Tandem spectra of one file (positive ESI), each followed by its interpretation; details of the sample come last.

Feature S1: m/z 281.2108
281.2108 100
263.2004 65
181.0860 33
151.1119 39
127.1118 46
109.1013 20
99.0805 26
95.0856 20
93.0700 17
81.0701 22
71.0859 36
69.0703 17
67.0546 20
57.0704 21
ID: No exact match. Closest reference: FA 18:3;O ([M+H]+ 295.2268), shifted by -14.0157 (-CH2). Formula C17H28O3, [M+H]+. The scaffold is a hypothesis. tR 3.8 min.
Fragment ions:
  m/z 57.0704 C4H9+
  m/z 67.0546 C5H7+
  m/z 69.0703 C5H9+
  m/z 71.0859 C5H11+
  m/z 81.0701 C6H9+
  m/z 93.0700 C7H9+
  m/z 95.0856 C7H11+
  m/z 99.0805 C6H11O+
  m/z 109.1013 C8H13+
  m/z 151.1119 C10H15O+
  m/z 263.2004 C17H27O2+
  m/z 281.2108 precursor

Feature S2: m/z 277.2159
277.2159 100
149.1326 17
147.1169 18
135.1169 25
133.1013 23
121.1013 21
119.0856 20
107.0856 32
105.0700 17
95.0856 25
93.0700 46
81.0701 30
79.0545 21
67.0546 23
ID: Ion formula C18H29O2+; adduct and structure open. Confidence 1.00. tR 3.8 min.
Fragment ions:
  m/z 67.0546 C5H7+
  m/z 79.0545 C6H7+
  m/z 81.0701 C6H9+
  m/z 93.0700 C7H9+
  m/z 95.0856 C7H11+
  m/z 105.0700 C8H9+
  m/z 107.0856 C8H11+
  m/z 119.0856 C9H11+
  m/z 121.1013 C9H13+
  m/z 133.1013 C10H13+
  m/z 135.1169 C10H15+
  m/z 147.1169 C11H15+
  m/z 149.1326 C11H17+
  m/z 277.2159 precursor

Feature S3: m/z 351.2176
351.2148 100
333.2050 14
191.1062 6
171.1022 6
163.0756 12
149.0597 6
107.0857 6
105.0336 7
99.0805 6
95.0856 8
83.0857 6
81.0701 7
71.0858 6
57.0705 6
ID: Tentative composition C20H31O5+. Confidence 0.70. tR 3.8 min.
Fragment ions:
  m/z 57.0705 C4H9+
  m/z 71.0858 C5H11+
  m/z 81.0701 C6H9+
  m/z 83.0857 C6H11+
  m/z 95.0856 C7H11+
  m/z 99.0805 C6H11O+
  m/z 105.0336 C7H5O+
  m/z 107.0857 C8H11+
  m/z 149.0597 C9H9O2+
  m/z 163.0756 C10H11O2+
  m/z 171.1022 C9H15O3+
  m/z 191.1062 C12H15O2+
  m/z 333.2050 C20H29O4+
  m/z 351.2148 precursor

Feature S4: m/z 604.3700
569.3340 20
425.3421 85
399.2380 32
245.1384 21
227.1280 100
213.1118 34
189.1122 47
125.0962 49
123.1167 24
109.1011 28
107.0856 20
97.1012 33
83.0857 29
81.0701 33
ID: Likely formula C30H50O11 ([M+NH4]+, ion C30H54NO11+). Likely class: Glycerolipids. Confidence 0.98. tR 3.8 min.
Fragment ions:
  m/z 81.0701 C6H9+
  m/z 83.0857 C6H11+
  m/z 97.1012 C7H13+
  m/z 107.0856 C8H11+
  m/z 109.1011 C8H13+
  m/z 123.1167 C9H15+
  m/z 125.0962 C8H13O+
  m/z 189.1122 C9H17O4+
  m/z 213.1118 C11H17O4+
  m/z 227.1280 C12H19O4+
  m/z 245.1384 C12H21O5+
  m/z 399.2380 C21H35O7+
  m/z 425.3421 C29H45O2+
  m/z 569.3340 C30H49O10+

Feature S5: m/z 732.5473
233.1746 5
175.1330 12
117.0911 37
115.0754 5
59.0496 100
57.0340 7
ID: [M+NH4]+ of C36H74O13: PPG (12), CC(O)COC(C)COC(C)COC(C)COC(C)COC(C)COC(C)COC(C)COC(C)COC(C)COC(C)COC(C)CO. Likely class: Organooxygen compounds. Confidence 0.95. tR 3.9 min.
Fragment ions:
  m/z 57.0340 C3H5O+
  m/z 59.0496 C3H7O+
  m/z 115.0754 C6H11O2+
  m/z 117.0911 C6H13O2+
  m/z 175.1330 C9H19O3+
  m/z 233.1746 C12H25O4+
Structure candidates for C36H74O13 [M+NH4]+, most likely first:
  PPG (12), CC(O)COC(C)COC(C)COC(C)COC(C)COC(C)COC(C)COC(C)COC(C)COC(C)COC(C)COC(C)CO, p=95%
  not listed, p=5%

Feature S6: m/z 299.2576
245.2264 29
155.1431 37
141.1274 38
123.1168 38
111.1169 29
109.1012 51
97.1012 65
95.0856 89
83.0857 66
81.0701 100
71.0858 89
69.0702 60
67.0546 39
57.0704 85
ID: Ion formula C18H35O3+; adduct and structure open. Likely class: Fatty Acyls. Confidence 1.00. tR 3.9 min.
Fragment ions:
  m/z 57.0704 C4H9+
  m/z 67.0546 C5H7+
  m/z 69.0702 C5H9+
  m/z 71.0858 C5H11+
  m/z 81.0701 C6H9+
  m/z 83.0857 C6H11+
  m/z 95.0856 C7H11+
  m/z 97.1012 C7H13+
  m/z 109.1012 C8H13+
  m/z 111.1169 C8H15+
  m/z 123.1168 C9H15+
  m/z 141.1274 C9H17O+
  m/z 155.1431 C10H19O+
  m/z 245.2264 C18H29+

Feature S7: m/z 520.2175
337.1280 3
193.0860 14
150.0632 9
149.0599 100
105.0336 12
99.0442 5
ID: Likely formula C26H30O10 ([M+NH4]+, ion C26H34NO10+). Likely class: Benzene and substituted derivatives. Confidence 0.97. tR 3.9 min.
Fragment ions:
  m/z 99.0442 C5H7O2+
  m/z 105.0336 C7H5O+
  m/z 149.0599 C9H9O2+
  m/z 193.0860 C11H13O3+
Structure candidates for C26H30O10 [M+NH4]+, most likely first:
  O=C(CCC(=O)OCCOCCOC(=O)c1ccccc1)OCCOCCOC(=O)c1ccccc1 (in silico), p=23%
  not listed, p=77%

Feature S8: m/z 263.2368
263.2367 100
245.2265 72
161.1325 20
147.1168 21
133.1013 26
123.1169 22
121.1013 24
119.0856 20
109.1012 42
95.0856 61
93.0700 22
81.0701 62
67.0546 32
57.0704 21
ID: Ion formula C18H31O+; adduct and structure open. Likely class: Fatty Acyls. Confidence 1.00. tR 3.9 min.
Fragment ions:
  m/z 57.0704 C4H9+
  m/z 67.0546 C5H7+
  m/z 81.0701 C6H9+
  m/z 93.0700 C7H9+
  m/z 95.0856 C7H11+
  m/z 109.1012 C8H13+
  m/z 119.0856 C9H11+
  m/z 121.1013 C9H13+
  m/z 123.1169 C9H15+
  m/z 133.1013 C10H13+
  m/z 147.1168 C11H15+
  m/z 161.1325 C12H17+
  m/z 245.2265 C18H29+
  m/z 263.2367 precursor

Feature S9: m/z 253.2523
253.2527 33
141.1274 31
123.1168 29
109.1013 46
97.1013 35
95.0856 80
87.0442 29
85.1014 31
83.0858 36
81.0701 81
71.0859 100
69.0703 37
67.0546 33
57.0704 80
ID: Ion formula C17H33O+; adduct and structure open. Confidence 0.98. tR 3.9 min.
Fragment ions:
  m/z 57.0704 C4H9+
  m/z 67.0546 C5H7+
  m/z 69.0703 C5H9+
  m/z 71.0859 C5H11+
  m/z 81.0701 C6H9+
  m/z 83.0858 C6H11+
  m/z 85.1014 C6H13+
  m/z 95.0856 C7H11+
  m/z 97.1013 C7H13+
  m/z 109.1013 C8H13+
  m/z 123.1168 C9H15+
  m/z 141.1274 C9H17O+
  m/z 253.2527 precursor

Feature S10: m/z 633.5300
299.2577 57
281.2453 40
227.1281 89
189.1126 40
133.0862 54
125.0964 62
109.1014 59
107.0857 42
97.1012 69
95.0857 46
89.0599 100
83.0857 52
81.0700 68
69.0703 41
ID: Ion formula C36H73O8+; adduct and structure open. Confidence 0.90. tR 4.0 min.
Fragment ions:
  m/z 69.0703 C5H9+
  m/z 81.0700 C6H9+
  m/z 83.0857 C6H11+
  m/z 95.0857 C7H11+
  m/z 97.1012 C7H13+
  m/z 107.0857 C8H11+
  m/z 109.1014 C8H13+
  m/z 125.0964 C8H13O+
  m/z 189.1126 C9H17O4+
  m/z 227.1281 C12H19O4+
  m/z 299.2577 C18H35O3+

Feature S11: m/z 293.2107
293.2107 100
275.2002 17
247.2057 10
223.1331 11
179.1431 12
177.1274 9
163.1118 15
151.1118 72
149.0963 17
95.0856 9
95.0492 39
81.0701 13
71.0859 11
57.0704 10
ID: Ion formula C18H29O3+; adduct and structure open. Confidence 1.00. tR 4.0 min.
Fragment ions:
  m/z 57.0704 C4H9+
  m/z 71.0859 C5H11+
  m/z 81.0701 C6H9+
  m/z 95.0492 C6H7O+
  m/z 95.0856 C7H11+
  m/z 149.0963 C10H13O+
  m/z 151.1118 C10H15O+
  m/z 163.1118 C11H15O+
  m/z 177.1274 C12H17O+
  m/z 179.1431 C12H19O+
  m/z 223.1331 C13H19O3+
  m/z 247.2057 C17H27O+
  m/z 275.2002 C18H27O2+
  m/z 293.2107 precursor

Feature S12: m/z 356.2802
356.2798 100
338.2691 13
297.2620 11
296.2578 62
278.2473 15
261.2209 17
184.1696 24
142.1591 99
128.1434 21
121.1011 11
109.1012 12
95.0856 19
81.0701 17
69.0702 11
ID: Likely formula C20H37NO4 ([M+H]+, ion C20H38NO4+). Confidence 0.76. tR 4.0 min.
Fragment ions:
  m/z 69.0702 C5H9+
  m/z 81.0701 C6H9+
  m/z 95.0856 C7H11+
  m/z 109.1012 C8H13+
  m/z 121.1011 C9H13+
  m/z 128.1434 C8H18N+
  m/z 142.1591 C9H20N+
  m/z 184.1696 C11H22NO+
  m/z 261.2209 C18H29O+
  m/z 278.2473 C18H32NO+
  m/z 296.2578 C18H34NO2+
  m/z 338.2691 C20H36NO3+
  m/z 356.2798 precursor

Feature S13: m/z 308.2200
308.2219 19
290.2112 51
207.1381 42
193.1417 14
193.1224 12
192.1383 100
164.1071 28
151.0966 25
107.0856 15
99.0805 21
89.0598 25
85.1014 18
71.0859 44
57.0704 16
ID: Likely formula C18H29NO3 ([M+H]+, ion C18H30NO3+). Confidence 0.91. tR 4.0 min.
Fragment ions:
  m/z 57.0704 C4H9+
  m/z 71.0859 C5H11+
  m/z 85.1014 C6H13+
  m/z 99.0805 C6H11O+
  m/z 107.0856 C8H11+
  m/z 164.1071 C10H14NO+
  m/z 192.1383 C12H18NO+
  m/z 193.1224 C12H17O2+
  m/z 207.1381 C13H19O2+
  m/z 290.2112 C18H28NO2+
  m/z 308.2219 precursor

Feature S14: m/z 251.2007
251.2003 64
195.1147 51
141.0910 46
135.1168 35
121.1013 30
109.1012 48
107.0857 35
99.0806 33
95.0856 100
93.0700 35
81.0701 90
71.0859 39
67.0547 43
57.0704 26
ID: Ion formula C16H27O2+; adduct and structure open. Confidence 1.00. tR 4.0 min.
Fragment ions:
  m/z 57.0704 C4H9+
  m/z 67.0547 C5H7+
  m/z 71.0859 C5H11+
  m/z 81.0701 C6H9+
  m/z 93.0700 C7H9+
  m/z 95.0856 C7H11+
  m/z 99.0806 C6H11O+
  m/z 107.0857 C8H11+
  m/z 109.1012 C8H13+
  m/z 121.1013 C9H13+
  m/z 135.1168 C10H15+
  m/z 141.0910 C8H13O2+
  m/z 251.2003 precursor

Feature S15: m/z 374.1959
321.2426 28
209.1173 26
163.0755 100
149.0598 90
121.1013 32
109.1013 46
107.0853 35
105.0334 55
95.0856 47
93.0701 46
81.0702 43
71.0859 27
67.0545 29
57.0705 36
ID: Likely formula C21H24O5 ([M+NH4]+, ion C21H28NO5+). Confidence 0.90. tR 4.1 min.
Fragment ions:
  m/z 57.0705 C4H9+
  m/z 67.0545 C5H7+
  m/z 71.0859 C5H11+
  m/z 81.0702 C6H9+
  m/z 93.0701 C7H9+
  m/z 95.0856 C7H11+
  m/z 105.0334 C7H5O+
  m/z 107.0853 C8H11+
  m/z 109.1013 C8H13+
  m/z 121.1013 C9H13+
  m/z 149.0598 C9H9O2+
  m/z 163.0755 C10H11O2+
  m/z 209.1173 C12H17O3+

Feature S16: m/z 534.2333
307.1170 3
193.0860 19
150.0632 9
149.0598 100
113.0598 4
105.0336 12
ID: Likely formula C27H32O10 ([M+NH4]+, ion C27H36NO10+). Likely class: Benzene and substituted derivatives. Confidence 0.97. tR 4.1 min.
Fragment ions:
  m/z 105.0336 C7H5O+
  m/z 113.0598 C6H9O2+
  m/z 149.0598 C9H9O2+
  m/z 193.0860 C11H13O3+
Structure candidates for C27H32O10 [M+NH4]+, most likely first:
  O=C(CCCC(=O)OCCOCCOC(=O)c1ccccc1)OCCOCCOC(=O)c1ccccc1 (in silico), p=20%
  not listed, p=80%

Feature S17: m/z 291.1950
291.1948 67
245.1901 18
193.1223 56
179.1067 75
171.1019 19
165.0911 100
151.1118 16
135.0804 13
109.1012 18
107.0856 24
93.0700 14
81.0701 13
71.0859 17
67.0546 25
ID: Ion formula C18H27O3+; adduct and structure open. Confidence 0.98. tR 4.1 min.
Fragment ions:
  m/z 67.0546 C5H7+
  m/z 71.0859 C5H11+
  m/z 81.0701 C6H9+
  m/z 93.0700 C7H9+
  m/z 107.0856 C8H11+
  m/z 109.1012 C8H13+
  m/z 135.0804 C9H11O+
  m/z 151.1118 C10H15O+
  m/z 165.0911 C10H13O2+
  m/z 171.1019 C9H15O3+
  m/z 179.1067 C11H15O2+
  m/z 193.1223 C12H17O2+
  m/z 245.1901 C17H25O+
  m/z 291.1948 precursor

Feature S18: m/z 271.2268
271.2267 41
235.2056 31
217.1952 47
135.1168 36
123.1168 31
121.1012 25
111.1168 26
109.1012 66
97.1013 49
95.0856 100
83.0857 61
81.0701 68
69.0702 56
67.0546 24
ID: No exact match. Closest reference: FA 18:2;O ([M+H]+ 297.2424), shifted by -26.0157 (-C2H2). That gives C16H30O3 ([M+H]+). Reads as C2H2 fewer. The link is tentative. tR 4.1 min.
Fragment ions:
  m/z 67.0546 C5H7+
  m/z 69.0702 C5H9+
  m/z 81.0701 C6H9+
  m/z 83.0857 C6H11+
  m/z 95.0856 C7H11+
  m/z 97.1013 C7H13+
  m/z 109.1012 C8H13+
  m/z 111.1168 C8H15+
  m/z 121.1012 C9H13+
  m/z 123.1168 C9H15+
  m/z 135.1168 C10H15+
  m/z 217.1952 C16H25+
  m/z 235.2056 C16H27O+
  m/z 271.2267 precursor

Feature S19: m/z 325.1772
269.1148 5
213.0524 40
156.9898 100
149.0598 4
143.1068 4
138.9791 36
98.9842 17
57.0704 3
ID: Likely formula C14H29O6P ([M+H]+, ion C14H30O6P+). Likely class: Organic phosphonic acids and derivatives. Confidence 0.90. tR 4.1 min.
Fragment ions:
  m/z 98.9842 H4O4P+
  m/z 138.9791 C2H4O5P+
  m/z 143.1068 C8H15O2+
  m/z 149.0598 C9H9O2+
  m/z 156.9898 C2H6O6P+
  m/z 213.0524 C6H14O6P+
  m/z 269.1148 C10H22O6P+

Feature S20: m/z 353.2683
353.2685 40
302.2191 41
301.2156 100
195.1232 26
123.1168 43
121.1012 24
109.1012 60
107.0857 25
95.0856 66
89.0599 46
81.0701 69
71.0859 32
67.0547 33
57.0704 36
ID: Likely formula C21H36O4 ([M+H]+, ion C21H37O4+). Confidence 0.91. tR 4.2 min.
Fragment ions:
  m/z 57.0704 C4H9+
  m/z 67.0547 C5H7+
  m/z 71.0859 C5H11+
  m/z 81.0701 C6H9+
  m/z 95.0856 C7H11+
  m/z 107.0857 C8H11+
  m/z 109.1012 C8H13+
  m/z 121.1012 C9H13+
  m/z 123.1168 C9H15+
  m/z 301.2156 C20H29O2+
  m/z 353.2685 precursor

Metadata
Organism: Homo sapiens
Acquired on: Q Exactive
Material: oral cavity swab
Time: day 0
Extract: ethanol-water (9:1)
Method: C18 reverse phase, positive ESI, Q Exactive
